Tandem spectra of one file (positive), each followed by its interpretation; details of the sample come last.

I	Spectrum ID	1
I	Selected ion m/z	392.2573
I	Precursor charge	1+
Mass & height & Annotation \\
70.0654 & 6 & C4H8N+ \\
72.0811 & 53 & C4H10N+ \\
84.0808 & 19 & C5H10N+ \\
86.0604 & 6 & C4H8NO+ \\
86.0966 & 5 & C5H12N+ \\
98.0599 & 6 & C5H8NO+ \\
124.0757 & 5 & C7H10NO+ \\
129.1384 & 10 & C7H17N2+ \\
137.0964 & 7 & C9H13O+ \\
150.0913 & 17 & C9H12NO+ \\
222.1851 & 17 & C14H24NO+ \\
224.2010 & 55 & C14H26NO+ \\
235.1451 & 6 &  \\
304.1570 & 58 & C14H26NO4S+ \\
314.9465 & 4 &  \\
321.1830 & 16 & C14H29N2O4S+ \\
375.2310 & 48 & C18H35N2O4S+ \\
392.2574 & 100 & precursor \\
$$$$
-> Best formula C18H37N3O4S as [M+H]+; not identified further. RT = 2.5 min

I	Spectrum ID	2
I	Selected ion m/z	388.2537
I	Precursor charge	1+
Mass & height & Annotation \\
70.0655 & 6 &  \\
72.0808 & 6 &  \\
76.9972 & 3 &  \\
84.0809 & 5 &  \\
86.0964 & 4 &  \\
89.0597 & 100 & C4H9O2+ \\
99.9429 & 3 &  \\
100.0757 & 29 &  \\
107.0489 & 3 &  \\
112.1119 & 4 &  \\
113.0597 & 3 &  \\
116.0703 & 3 &  \\
133.0858 & 57 & C6H13O3+ \\
177.1114 & 11 & C8H17O4+ \\
192.1750 & 3 &  \\
200.0740 & 3 &  \\
308.2697 & 18 &  \\
371.2260 & 17 & C16H35O9+ \\
$$$$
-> Composition C16H38NO9+; not identified further. RT = 2.5 min

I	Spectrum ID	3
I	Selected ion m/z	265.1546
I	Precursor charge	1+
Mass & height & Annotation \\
55.0547 & 7 & C4H7+ \\
72.0810 & 100 & C4H10N+ \\
84.0808 & 3 & C5H10N+ \\
100.0756 & 10 &  \\
107.0490 & 4 &  \\
118.0860 & 4 & C5H12NO2+ \\
120.0808 & 11 & C8H10N+ \\
166.0862 & 13 & C9H12NO2+ \\
265.1541 & 2 & precursor \\
$$$$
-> Level 3: related to the [M+H]+ ion of H-Leu-Phe-OH, CC(C)CC(N)C(=O)NC(Cc1ccccc1)C(=O)O, with -CH2 (-14.0157 Da). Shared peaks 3, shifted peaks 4. That gives C14H20N2O3 ([M+H]+). Suggests one CH2 fewer (demethylated form or lower homolog). Treat the relationship as a lead only. RT = 2.8 min

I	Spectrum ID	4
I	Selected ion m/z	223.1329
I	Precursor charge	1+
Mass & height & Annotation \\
55.0547 & 9 & C4H7+ \\
67.0546 & 16 & C5H7+ \\
79.0545 & 9 & C6H7+ \\
81.0337 & 8 & C5H5O+ \\
81.0701 & 47 & C6H9+ \\
83.0857 & 8 & C6H11+ \\
93.0698 & 10 & C7H9+ \\
95.0494 & 13 & C6H7O+ \\
95.0855 & 100 & C7H11+ \\
107.0855 & 41 & C8H11+ \\
109.1012 & 35 & C8H13+ \\
121.1008 & 15 & C9H13+ \\
123.1166 & 19 & C9H15+ \\
163.1479 & 32 &  \\
177.0910 & 9 & C11H13O2+ \\
187.1482 & 10 &  \\
205.1583 & 11 &  \\
223.1318 & 32 & precursor \\
$$$$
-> Composition C13H19O3+; not identified further. RT = 2.6 min

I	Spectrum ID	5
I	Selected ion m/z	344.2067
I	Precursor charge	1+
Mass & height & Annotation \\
84.0810 & 19 & C5H10N+ \\
86.0967 & 6 & C5H12N+ \\
100.0754 & 10 & C5H10NO+ \\
101.0598 & 14 & C5H9O2+ \\
112.0755 & 28 & C6H10NO+ \\
113.0709 & 9 &  \\
118.0863 & 8 & C5H12NO2+ \\
130.0863 & 18 & C6H12NO2+ \\
131.0858 & 3 & C10H11+ \\
140.0706 & 8 & C7H10NO2+ \\
145.1015 & 10 & C11H13+ \\
149.0962 & 6 & C10H13O+ \\
163.1121 & 5 & C11H15O+ \\
191.1076 & 5 &  \\
204.0656 & 8 &  \\
290.1772 & 5 &  \\
326.1960 & 11 & C17H28NO5+ \\
344.2072 & 100 & precursor \\
$$$$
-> C17H30NO6+ fits the precursor and fragments; [M+H]+ of C17H29NO6. Structure not assigned. RT = 2.5 min

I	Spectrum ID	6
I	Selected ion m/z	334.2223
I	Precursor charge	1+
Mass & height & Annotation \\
55.0547 & 6 & C4H7+ \\
70.0654 & 3 & C4H8N+ \\
72.0808 & 3 & C4H10N+ \\
84.0807 & 4 & C5H10N+ \\
86.0601 & 9 & C4H8NO+ \\
104.0705 & 22 & C4H10NO2+ \\
142.0858 & 4 & C7H12NO2+ \\
160.0972 & 7 & C7H14NO3+ \\
182.1536 & 3 & C11H20NO+ \\
184.1331 & 17 & C10H18NO2+ \\
226.1443 & 3 &  \\
238.1794 & 6 & C14H24NO2+ \\
254.2109 & 3 & C15H28NO2+ \\
256.1902 & 21 & C14H26NO3+ \\
274.2006 & 35 & C14H28NO4+ \\
298.2004 & 7 & C16H28NO4+ \\
316.2107 & 7 & C16H30NO5+ \\
334.2223 & 100 & precursor \\
$$$$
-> Ion formula probably C16H32NO6+. RT = 2.5 min

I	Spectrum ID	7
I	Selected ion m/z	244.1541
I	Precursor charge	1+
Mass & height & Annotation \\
62.0604 & 9 & C2H8NO+ \\
67.0544 & 5 & C5H7+ \\
72.0810 & 21 & C4H10N+ \\
86.0965 & 8 & C5H12N+ \\
95.0855 & 3 & C7H11+ \\
109.1011 & 26 & C8H13+ \\
119.0856 & 9 & C9H11+ \\
131.0851 & 3 & C10H11+ \\
137.0958 & 9 & C9H13O+ \\
146.1173 & 13 & C7H16NO2+ \\
155.1069 & 17 & C9H15O2+ \\
173.1171 & 51 & C9H17O3+ \\
183.1016 & 11 & C10H15O3+ \\
190.1217 & 3 & C12H16NO+ \\
208.1327 & 28 & C12H18NO2+ \\
216.1594 & 3 & C11H22NO3+ \\
226.1440 & 32 & C12H20NO3+ \\
244.1543 & 100 & precursor \\
$$$$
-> Composition C12H22NO4+; not identified further. RT = 2.7 min

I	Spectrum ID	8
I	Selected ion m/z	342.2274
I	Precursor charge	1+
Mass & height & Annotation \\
70.0654 & 20 & C4H8N+ \\
84.0808 & 18 & C5H10N+ \\
86.0964 & 5 & C5H12N+ \\
128.0705 & 4 & C6H10NO2+ \\
130.0864 & 4 & C6H12NO2+ \\
140.1074 & 3 & C8H14NO+ \\
183.1490 & 4 &  \\
233.1154 & 3 &  \\
241.0747 & 4 &  \\
251.1269 & 5 &  \\
259.0850 & 19 &  \\
264.1969 & 8 & C16H26NO2+ \\
288.1937 & 3 &  \\
301.0933 & 16 &  \\
306.2087 & 4 &  \\
319.1067 & 3 &  \\
324.2166 & 35 & C18H30NO4+ \\
342.2287 & 100 & precursor \\
$$$$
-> Composition C18H32NO5+; not identified further. RT = 2.9 min

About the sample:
Species: Mus musculus
Instrument: Q Exactive
Study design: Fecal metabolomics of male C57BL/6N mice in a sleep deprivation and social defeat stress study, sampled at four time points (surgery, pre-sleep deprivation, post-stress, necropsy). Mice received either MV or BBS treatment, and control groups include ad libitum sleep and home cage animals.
Run details: treatment: BBS (control); material: stool; sleep: ad libitum; latitude and longitude as deposited: 42.06 N, 87.67 W; method: C18 reverse phase, positive mode, Q Exactive; time: surgery; strain: C57BL/6N; extract: methanol-water (1:1)
Study: ONR Primary - Stool
Repository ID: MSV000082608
